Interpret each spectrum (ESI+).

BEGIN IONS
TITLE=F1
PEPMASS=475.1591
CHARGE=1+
107.0490 56 C7H7O+
133.0647 100 C9H9O+
145.0647 7 C10H9O+
149.0597 11 C9H9O2+
167.0703 7 C9H11O3+
245.0958 7 C18H13O+
263.1060 26 C18H15O2+
281.1164 37 C18H17O3+ (loss of C6H10O7)
299.1263 29 C18H19O4+ (loss of C6H8O6)
414.3363 11
END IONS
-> Likely formula C24H26O10 ([M+H]+, ion C24H27O10+). Likely class: Lignan glycosides. (p = 0.97). Elutes at 210 s.
Chance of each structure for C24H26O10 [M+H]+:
  Enterolactone 3''-glucuronide, O=C1OCC(Cc2cccc(OC3OC(C(=O)O)C(O)C(O)C3O)c2)C1Cc1cccc(O)c1, p=36%
  Enterolactone 3'-glucuronide, O=C1OCC(Cc2cccc(O)c2)C1Cc1cccc(OC2OC(C(=O)O)C(O)C(O)C2O)c1, p=32%
  other, p=32%

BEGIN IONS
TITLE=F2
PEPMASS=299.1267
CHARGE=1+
85.0284 65
107.0490 79 C7H7O+ (loss of C11H12O3)
109.1010 5
133.0647 100 C9H9O+ (loss of C9H10O3)
145.0647 9 C10H9O+ (loss of C8H10O3)
149.0595 8 C9H9O2+ (loss of C9H10O2)
239.1277 10
245.0957 9 C18H13O+ (loss of 3 H2O)
263.1060 18 C18H15O2+ (loss of 2 H2O)
281.1165 10 C18H17O3+ (loss of H2O)
END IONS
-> [M+H]+ of C18H18O4. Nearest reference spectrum Enterolactone, O=C1OCC(Cc2cccc(O)c2)C1Cc1cccc(O)c1; the fit is partial, so an isomer is as likely. Belongs to Lignans, neolignans and related compounds > Furanoid lignans. May be an in-source fragment of F1. Elutes at 211 s.

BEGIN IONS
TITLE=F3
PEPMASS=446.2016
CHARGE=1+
137.0596 100 C8H9O2+
138.0629 4
154.0611 3
161.0597 9 C10H9O2+
168.1019 3
180.1019 6 C10H14NO2+
203.0695 3
217.1225 7 C14H17O2+
235.1327 34 C14H19O3+
253.1430 28 C14H21O4+ (loss of C6H11NO6)
END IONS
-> Likely formula C20H28O10 ([M+NH4]+, ion C20H32NO10+). (p = 0.99). Elutes at 215 s.

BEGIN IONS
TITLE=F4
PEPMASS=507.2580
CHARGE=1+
133.1010 68 C10H13+
135.1166 35 C10H15+
145.1012 25 C11H13+
147.1166 36 C11H15+
159.1166 23 C12H15+
253.1961 25 C19H25+
283.2050 29 C20H27O+
295.2048 100 C21H27O+
313.2154 91 C21H29O2+ (loss of C6H10O7)
331.2272 43 C21H31O3+ (loss of C6H8O6)
END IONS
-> Composition C27H39O9+; not identified further. Likely class: Steroids and steroid derivatives. (p = 0.92). Elutes at 216 s.

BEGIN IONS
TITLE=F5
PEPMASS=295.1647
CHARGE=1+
79.0543 15 C6H7+
83.0603 13 C4H7N2+
84.0444 32 C4H6NO+
93.0698 26 C7H9+
107.0855 17 C8H11+ (loss of C7H12N2O4)
121.1011 17 C9H13+ (loss of C6H10N2O4)
129.0657 36 C5H9N2O2+ (loss of C10H14O2)
130.0498 100 C5H8NO3+ (loss of C10H15NO)
147.0765 22 C5H11N2O3+ (loss of C10H12O)
149.0961 38 C10H13O+ (loss of C5H10N2O3)
END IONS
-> Likely formula C15H22N2O4 ([M+H]+, ion C15H23N2O4+). Likely class: Carboxylic acids and derivatives. (p = 0.96). Elutes at 220 s.

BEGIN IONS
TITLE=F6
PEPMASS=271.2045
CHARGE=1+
84.0445 25
95.0854 20 C7H11+ (loss of C12H16O)
125.0959 27 C8H13O+ (loss of C11H14)
129.0654 22
130.0499 78
147.0762 36
153.0785 22
161.0960 33 C11H13O+ (loss of C8H14)
253.1950 84 C19H25+ (loss of H2O)
271.2051 100 precursor
END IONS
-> Composition C19H27O+; not identified further. Likely class: Steroids and steroid derivatives. (p = 0.98). Elutes at 222 s.
Chance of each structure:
  CC12CCC3C(=CC=C4CCCCC43C)C1CCC2=O as [M+H]+, p=30%
  CC12CCC3C(C(O)C=C4CCCCC43C)C1CCC2=O as [M+H-H2O]+, p=11%
  Dehydroepiandrosterone, CC12CCC3C(CC=C4CC(O)CCC43C)C1CCC2=O as [M+H-H2O]+, p=8%
  CC12CCC3C(CC(O)C4=CCCCC43C)C1CCC2=O as [M+H-H2O]+, p=3%
  other, p=48%

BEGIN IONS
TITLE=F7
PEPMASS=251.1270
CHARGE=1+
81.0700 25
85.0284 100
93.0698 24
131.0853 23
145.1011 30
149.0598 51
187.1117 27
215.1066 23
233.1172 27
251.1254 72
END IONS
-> Unassigned. Elutes at 224 s.

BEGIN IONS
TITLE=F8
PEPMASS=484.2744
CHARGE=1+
57.0339 100 C3H5O+
59.0495 25 C3H7O+
81.0699 7 C6H9+
99.0804 25 C6H11O+
101.0964 6 C6H13O+
115.0753 20 C6H11O2+
117.0910 11 C6H13O2+
141.0181 10 C6H5O4+
157.1223 58 C9H17O2+
291.2159 52 C15H31O5+ (loss of C6H11NO6)
END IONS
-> Likely formula C21H38O11 ([M+NH4]+, ion C21H42NO11+). Likely class: Organooxygen compounds. (p = 0.99). Elutes at 225 s.

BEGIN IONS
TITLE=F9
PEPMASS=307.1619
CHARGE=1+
81.0700 5 C6H9+
95.0853 9 C7H11+
120.0809 5 C8H10N+ (loss of C6H14NNaO4)
151.0478 14 C5H8N2NaO2+ (loss of C9H16O2)
152.0318 13 C5H7NNaO3+ (loss of C9H17NO)
169.0582 12 C5H10N2NaO3+ (loss of C9H14O)
182.1175 4 C10H16NO2+ (loss of C4H8NNaO2)
211.0962 15 C11H15O4+ (loss of C3H9N2Na)
290.1353 12 C14H21NNaO4+ (loss of NH3)
307.1619 100 precursor
END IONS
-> Likely formula C14H24N2O4 ([M+Na]+, ion C14H24N2NaO4+). Likely class: Carboxylic acids and derivatives. (p = 0.97). Elutes at 227 s.

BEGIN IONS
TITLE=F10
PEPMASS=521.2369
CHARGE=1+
73.0286 10 C3H5O2+
85.0285 18 C4H5O2+
113.0231 12 C5H5O3+
121.0646 21 C8H9O+
141.0177 13 C6H5O4+
249.1842 11 C16H25O2+
301.1797 11 C19H25O3+
327.1947 10 C21H27O3+ (loss of C6H10O7)
345.1678 14 C20H25O5+ (loss of C7H12O5)
345.2053 100 C21H29O4+ (loss of C6H8O6)
END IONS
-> Likely formula C27H36O10 ([M+H]+, ion C27H37O10+). Likely class: Steroids and steroid derivatives. (p = 0.97). Elutes at 227 s.
Chance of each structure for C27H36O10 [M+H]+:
  CC12CCC(=O)C=C1CCC1C2C(=O)CC2(C)C(C(=O)COC3OC(C(=O)O)C(O)C(O)C3O)CCC12 (in silico), p=9%
  CC12CCC(=O)C=C1C(=O)CC1C2CCC2(C)C(C(=O)COC3OC(C(=O)O)C(O)C(O)C3O)CCC12, p=3%
  CC12CCC(=O)C=C1CCC1C2C(=O)CC2(C)C(C(=O)COC(=O)C(O)C(O)C(O)C(O)C=O)CCC12 (in silico), p=3%
  other, p=85%

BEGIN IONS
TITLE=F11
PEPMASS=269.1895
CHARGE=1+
81.0699 66 C6H9+ (loss of C13H16O)
97.0647 69 C6H9O+ (loss of C13H16)
105.0697 63 C8H9+ (loss of C11H16O)
131.0855 67 C10H11+ (loss of C9H14O)
133.1011 62 C10H13+ (loss of C9H12O)
151.1117 59 C10H15O+ (loss of C9H10)
159.1169 54 C12H15+ (loss of C7H10O)
173.1324 54 C13H17+ (loss of C6H8O)
251.1794 62 C19H23+ (loss of H2O)
269.1897 100 precursor
END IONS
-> Composition C19H25O+; not identified further. (p = 0.93). Elutes at 228 s.

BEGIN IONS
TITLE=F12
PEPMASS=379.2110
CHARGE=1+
81.0699 29 C6H9+
95.0854 31 C7H11+
109.1011 22 C8H13+
121.0647 100 C8H9O+
123.1168 34 C9H15+
133.1010 21 C10H13+
147.1168 32 C11H15+
167.0855 86 C13H11+
168.0885 29
379.2128 61 precursor
END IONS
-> Composition C21H31O6+; not identified further. (p = 0.98). Elutes at 228 s.

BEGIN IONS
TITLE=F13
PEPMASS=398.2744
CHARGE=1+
57.0339 1
59.0495 78 C3H7O+
85.0649 1
103.0753 14 C5H11O2+
117.0909 8 C6H13O2+
131.0702 100 C6H11O3+
132.0733 3
175.1327 2
189.1120 3
381.2478 3
END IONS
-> Likely formula C18H36O8 ([M+NH4]+, ion C18H40NO8+). Likely class: Organooxygen compounds. (p = 0.99). Elutes at 230 s.
Chance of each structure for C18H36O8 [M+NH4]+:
  CC(O)COC(C)COC(C)COC(C)COC(C)COC(C)C(=O)O (in silico), p=20%
  CC(O)COC(C)COC(C)COC(C)C(=O)OC(C)COC(C)CO, p=3%
  other, p=77%

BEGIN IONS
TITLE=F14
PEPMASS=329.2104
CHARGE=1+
81.0700 11 C6H9+
85.0284 39 C4H5O2+
93.0698 11 C7H9+
95.0854 10 C7H11+
109.1011 11 C8H13+
121.1010 11 C9H13+
149.0962 11 C10H13O+ (loss of C11H16O2)
269.1893 12 C19H25O+ (loss of C2H4O2)
311.1999 19 C21H27O2+ (loss of H2O)
329.2119 100 precursor
END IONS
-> Formula only (level 4): ion C21H29O3+; adduct uncertain. Elutes at 230 s.

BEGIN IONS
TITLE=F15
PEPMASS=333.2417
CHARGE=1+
60.0812 12
81.0700 8 C6H9+
83.0855 9 C6H11+
85.0284 100 C4H5O2+
86.0317 7
95.0854 7 C7H11+
109.1011 7 C8H13+
257.1644 27
301.1537 7
333.2434 21 precursor
END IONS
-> Composition C21H33O3+; not identified further. (p = 0.96). Elutes at 232 s.
Chance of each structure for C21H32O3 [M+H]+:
  Methoxycoronarin D, C=C1CCC2C(C)(C)CCCC2(C)C1CC=C1CC(OC)OC1=O, p=21%
  5beta-dihydrodeoxycorticosterone, CC12CCC(=O)CC1CCC1C2CCC2(C)C(C(=O)CO)CCC12, p=6%
  CC1CCC2C3C(O)CC4CC(=O)C(=CO)CC4(C)C3CCC12C, p=5%
  other, p=68%

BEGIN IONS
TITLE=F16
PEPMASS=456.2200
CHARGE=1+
127.0752 11 C7H11O2+
137.0960 7 C9H13O+
149.0961 100 C10H13O+
199.1118 9 C14H15O+
201.1271 5 C14H17O+
245.1172 10 C15H17O3+
245.1534 67 C16H21O2+
246.1564 6
263.1635 16 C16H23O3+ (loss of C6H11NO6)
281.1717 8
END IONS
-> Likely formula C22H30O9 ([M+NH4]+, ion C22H34NO9+). Likely class: Organooxygen compounds. (p = 0.97). Elutes at 232 s.

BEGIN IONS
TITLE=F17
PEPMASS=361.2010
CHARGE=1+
81.0700 17 C6H9+
85.0284 76 C4H5O2+
95.0854 15 C7H11+
107.0855 13 C8H11+
109.1012 13 C8H13+
121.0648 19 C8H9O+
121.1011 18 C9H13+
145.1010 13 C11H13+
163.1116 75 C11H15O+ (loss of C10H14O4)
361.2007 100 precursor
END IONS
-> Composition C21H29O5+; not identified further. (p = 1.00). Elutes at 234 s.

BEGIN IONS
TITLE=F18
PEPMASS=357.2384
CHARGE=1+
60.0812 17 C3H10N+
81.0700 15 C6H9+
84.0808 77 C5H10N+
85.0284 100 C4H5O2+
95.0855 15 C7H11+
126.0912 18 C7H12NO+
129.1021 13 C6H13N2O+
130.0862 30 C6H12NO2+
135.1168 19 C10H15+
357.2419 29 precursor
END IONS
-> Level 4: C18H32N2O5 | [M+H]+. Elutes at 234 s.

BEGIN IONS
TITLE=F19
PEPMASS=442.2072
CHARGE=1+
59.0496 13 C3H7O+
117.0698 48 C9H9+
129.0698 18 C10H9+
185.1324 22 C14H17+
195.1168 20 C15H15+
203.1065 11 C13H15O2+
213.1273 56 C15H17O+
231.1380 100 C15H19O2+
232.1409 12
249.1483 79 C15H21O3+ (loss of C6H11NO6)
END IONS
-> Likely formula C21H28O9 ([M+NH4]+, ion C21H32NO9+). (p = 0.95). Elutes at 234 s.

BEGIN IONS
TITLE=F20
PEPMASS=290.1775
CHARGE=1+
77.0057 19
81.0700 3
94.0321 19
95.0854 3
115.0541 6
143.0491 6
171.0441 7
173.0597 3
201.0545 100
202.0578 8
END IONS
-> Unknown. Elutes at 235 s.

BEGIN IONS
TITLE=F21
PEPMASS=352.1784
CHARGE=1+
93.0698 27 C7H9+
107.0854 20 C8H11+
126.0218 100 C2H8NO3S+
149.1324 33 C11H17+
163.1479 25 C12H19+ (loss of C3H11NO6S)
191.1428 50 C13H19O+ (loss of C2H11NO5S)
209.1530 35 C13H21O2+ (loss of C2H9NO4S)
288.1619 18 C14H26NO3S+ (loss of CH2O2 + H2O)
316.1570 91 C15H26NO4S+ (loss of 2 H2O)
334.1680 60 C15H28NO5S+ (loss of H2O)
END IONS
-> Likely formula C15H29NO6S ([M+H]+, ion C15H30NO6S+). (p = 0.76). Elutes at 235 s.
Chance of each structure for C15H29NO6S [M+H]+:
  O=C(O)CCCCCCCCCCCC(=O)NCCS(=O)(=O)O (in silico), p=13%
  other, p=87%

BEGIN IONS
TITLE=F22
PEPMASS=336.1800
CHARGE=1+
60.0812 8 C3H10N+
85.0284 100 C4H5O2+
91.0541 5 C7H7+
105.0698 7 C8H9+
119.0854 5 C9H11+
147.1167 25 C11H15+ (loss of C7H11NO5)
157.0496 6 C7H9O4+ (loss of C11H17NO)
165.0908 4 C10H13O2+ (loss of C8H13NO3)
175.1116 7 C12H15O+ (loss of C6H11NO4)
277.1428 10 C16H21O4+ (loss of C2H5NO)
END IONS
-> Composition C18H26NO5+; not identified further. (p = 1.00). Elutes at 236 s.

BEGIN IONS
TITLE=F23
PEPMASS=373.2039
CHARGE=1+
81.0700 68 C6H9+
85.0285 100 C4H5O2+
95.0855 72 C7H11+
107.0858 48 C8H11+
111.0440 46 C6H7O2+
119.0855 40 C9H11+
129.0547 66 C6H9O3+
133.1010 44 C10H13+
181.0863 41 C10H13O3+ (loss of C9H20O2S)
355.1946 98 C19H31O4S+ (loss of H2O)
END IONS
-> Level 4: C19H33O5S+. Elutes at 237 s.

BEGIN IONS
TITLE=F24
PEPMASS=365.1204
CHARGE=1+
81.0701 14 C6H9+
95.0854 18 C7H11+
107.0856 8 C8H11+
126.0220 16
161.1319 7 C12H17+
165.0913 8 C10H13O2+
181.0108 26 C6H6NaO5+ (loss of C10H16O3)
189.0884 21 C10H14NaO2+ (loss of C6H8O6)
199.0213 100 C6H8NaO6+ (loss of C10H14O2)
365.1205 7 precursor
END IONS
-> Likely formula C16H22O8 ([M+Na]+, ion C16H22NaO8+). (p = 0.95). Elutes at 239 s.

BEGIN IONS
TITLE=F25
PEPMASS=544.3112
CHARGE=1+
85.0284 12 C4H5O2+
135.1166 11 C10H15+
141.0180 11 C6H5O4+
159.1167 11 C12H15+
255.2103 9 C19H27+
279.2100 39 C21H27+
297.2204 53 C21H29O+
315.2313 100 C21H31O2+
316.2347 11
333.2417 48 C21H33O3+
END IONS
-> Likely formula C27H42O10 ([M+NH4]+, ion C27H46NO10+). Likely class: Steroids and steroid derivatives. (p = 0.94). Elutes at 239 s.

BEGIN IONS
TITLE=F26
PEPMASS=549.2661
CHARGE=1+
81.0699 4 C6H9+
123.1167 4
168.1020 8
176.0706 15
180.1015 8
199.0212 16 C6H8NaO6+
373.2349 100 C21H34NaO4+ (loss of C6H8O6)
374.2381 10
391.2441 7 C21H36NaO5+ (loss of C6H6O5)
549.2668 41 precursor
END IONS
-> Likely formula C27H42O10 ([M+Na]+, ion C27H42NaO10+). Likely class: Steroids and steroid derivatives. (p = 0.94). Elutes at 240 s.

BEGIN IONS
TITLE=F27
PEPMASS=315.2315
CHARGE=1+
77.0058 13
81.0699 13 C6H9+
85.0285 100 C4H5O2+
95.0855 11 C7H11+
135.1167 15 C10H15+ (loss of C11H16O2)
147.1170 10 C11H15+ (loss of C10H16O2)
149.0597 50 C9H9O2+ (loss of C12H22)
159.1170 12 C12H15+ (loss of C9H16O2)
255.1577 11
315.2333 30 precursor
END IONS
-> Tentative composition C21H31O2+. (p = 0.78) Co-elutes with F25, which gives this ion as a fragment: possibly formed in the source. Elutes at 240 s.

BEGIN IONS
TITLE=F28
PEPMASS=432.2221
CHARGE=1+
95.0854 20 C7H11+
109.1011 64 C8H13+
161.1325 13 C12H17+
173.1173 10 C9H17O3+
175.1480 10 C13H19+
185.1324 17 C14H17+
221.1536 15 C14H21O2+
237.1849 13 C15H25O2+ (loss of C5H9NO7)
239.1641 100 C14H23O3+ (loss of C6H11NO6)
240.1672 9
END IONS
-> Composition C20H34NO9+; not identified further. (p = 0.98). Elutes at 241 s.

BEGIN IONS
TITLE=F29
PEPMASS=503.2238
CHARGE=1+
69.0701 31 C5H9+
83.0857 16 C6H11+
141.0181 28 C6H5O4+
143.1426 14 C9H19O+
149.0233 100 C8H5O3+
167.0338 47 C8H7O4+
255.2101 23 C19H27+
273.2209 29 C19H29O+
327.1921 47 C19H28NaO3+ (loss of C6H8O6)
503.2260 38 precursor
END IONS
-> Likely formula C25H36O9 ([M+Na]+, ion C25H36NaO9+). (p = 0.91). Elutes at 241 s.

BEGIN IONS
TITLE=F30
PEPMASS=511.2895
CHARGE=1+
133.1010 15 C10H13+
135.1167 15 C10H15+
141.0181 25 C6H5O4+
147.1166 15 C11H15+
161.1325 13 C12H17+
173.1324 13 C13H17+
255.2104 17 C19H27+
281.2257 88 C21H29+
299.2361 100 C21H31O+
317.2469 41 C21H33O2+ (loss of C6H10O7)
END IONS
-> Likely formula C27H42O9 ([M+H]+, ion C27H43O9+). Likely class: Steroids and steroid derivatives. (p = 0.94). Elutes at 242 s.

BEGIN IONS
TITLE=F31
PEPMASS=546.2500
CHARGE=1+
141.0182 7 C6H5O4+
197.0807 100 C10H13O4+
198.0842 5
237.1124 6 C13H17O4+
255.2106 10 C19H27+
273.2214 5 C19H29O+
281.2258 11 C21H29+
299.2361 15 C21H31O+
317.2461 7 C21H33O2+
371.2448 13 C23H33NO3+•
END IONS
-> Likely formula C25H36O12 ([M+NH4]+, ion C25H40NO12+). (p = 0.97). Elutes at 243 s.

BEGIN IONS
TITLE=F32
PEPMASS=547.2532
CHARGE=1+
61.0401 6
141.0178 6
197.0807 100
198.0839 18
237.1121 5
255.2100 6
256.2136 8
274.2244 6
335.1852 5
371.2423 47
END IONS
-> Not annotated. Elutes at 244 s.

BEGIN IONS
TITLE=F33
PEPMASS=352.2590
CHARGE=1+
83.0855 2
122.0963 20 C8H12N+
126.0911 5 C7H12NO+
164.1069 11 C10H14NO+ (loss of C9H20N2O2)
182.1175 100 C10H16NO2+ (loss of C9H18N2O)
183.1211 4
247.1802 17 C15H23N2O+ (loss of C4H11NO2)
289.1900 4 C17H25N2O2+ (loss of C2H9NO)
307.2008 39 C17H27N2O3+ (loss of C2H7N)
308.2041 3
END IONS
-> Tentative composition C19H34N3O3+. (p = 0.82). Elutes at 245 s.

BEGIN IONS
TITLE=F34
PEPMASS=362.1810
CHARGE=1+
69.0702 33 C5H9+
81.0700 12 C6H9+
95.0854 10 C7H11+
109.1013 12 C8H13+
123.1167 100 C9H15+
151.1117 44 C10H15O+
169.1229 9 C10H17O2+ (loss of C6H11NO6)
236.0956 9
280.0853 17
298.0952 14
END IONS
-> Likely formula C16H24O8 ([M+NH4]+, ion C16H28NO8+). (p = 0.97). Elutes at 248 s.
Chance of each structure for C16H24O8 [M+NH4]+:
  CC(C)=CCCC(C)=CC(=O)OC1OC(C(=O)O)C(O)C(O)C1O (in silico), p=9%
  CC(C)=CC1C(C(=O)OC2OC(C(=O)O)C(O)C(O)C2O)C1(C)C, p=3%
  other, p=88%

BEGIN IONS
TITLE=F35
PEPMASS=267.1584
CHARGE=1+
81.0700 46 C6H9+ (loss of C9H14O4)
93.0699 100 C7H9+ (loss of C8H14O4)
95.0856 52 C7H11+ (loss of C8H12O4)
107.0856 59 C8H11+ (loss of C7H12O4)
121.0647 76 C8H9O+ (loss of C7H14O3)
121.1012 98 C9H13+ (loss of C6H10O4)
163.1480 53 C12H19+ (loss of C3H4O4)
165.0549 76 C9H9O3+ (loss of C6H14O)
175.1477 46 C13H19+ (loss of C2H4O4)
207.1015 77 C12H15O3+ (loss of C3H8O)
END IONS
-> Composition C15H23O4+; not identified further. (p = 1.00). Elutes at 250 s.

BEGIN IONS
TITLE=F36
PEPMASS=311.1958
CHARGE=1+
81.0699 20 C6H9+
84.0446 13 C4H6NO+
85.0284 100 C4H5O2+
95.0855 14 C7H11+
123.1167 14 C9H15+ (loss of C7H12N2O4)
129.0658 13 C5H9N2O2+ (loss of C11H18O2)
130.0498 50 C5H8NO3+ (loss of C11H19NO)
147.0763 24 C5H11N2O3+ (loss of C11H16O)
147.1170 9 C11H15+ (loss of C5H12N2O4)
165.1277 9 C11H17O+ (loss of C5H10N2O3)
END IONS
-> Likely formula C16H26N2O4 ([M+H]+, ion C16H27N2O4+). Likely class: Carboxylic acids and derivatives. (p = 0.84). Elutes at 252 s.

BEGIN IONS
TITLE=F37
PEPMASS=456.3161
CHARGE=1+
59.0496 75 C3H7O+
81.0701 1
85.0649 1
103.0753 14 C5H11O2+
117.0910 8 C6H13O2+
131.0702 100 C6H11O3+
132.0737 3
175.1328 2
189.1119 4
447.3467 2
END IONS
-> Likely formula C21H42O9 ([M+NH4]+, ion C21H46NO9+). Likely class: Organooxygen compounds. (p = 0.99). Elutes at 253 s.
Chance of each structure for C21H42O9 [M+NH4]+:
  CC(O)COC(C)COC(C)COC(C)COC(C)COC(C)COC(C)C(=O)O (in silico), p=15%
  CC(O)COC(C)COC(C)COC(C)COC(C)COC(C)COCCC(=O)O, p=5%
  other, p=80%

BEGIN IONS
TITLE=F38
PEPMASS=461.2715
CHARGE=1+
81.0698 3
109.1011 3
207.1016 7 C12H15O3+
223.1695 3
233.1533 4
249.1845 3
383.2001 6
389.2508 92 C18H38NaO7+ (loss of C3H4O2)
390.2549 8
461.2719 100 precursor
END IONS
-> Likely formula C21H42O9 ([M+Na]+, ion C21H42NaO9+). This ion alone may not settle the call. (p = 0.93). Elutes at 253 s.

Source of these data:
Organism or sample type: Homo sapiens
Instrument: Q Exactive
Preparation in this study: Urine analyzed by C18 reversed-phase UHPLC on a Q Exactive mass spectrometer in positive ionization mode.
This injection: clinical group: healthy; method: C18 RP-UHPLC positive mode, Q Exactive; material: urine
Project: SEED Grants - - Urine
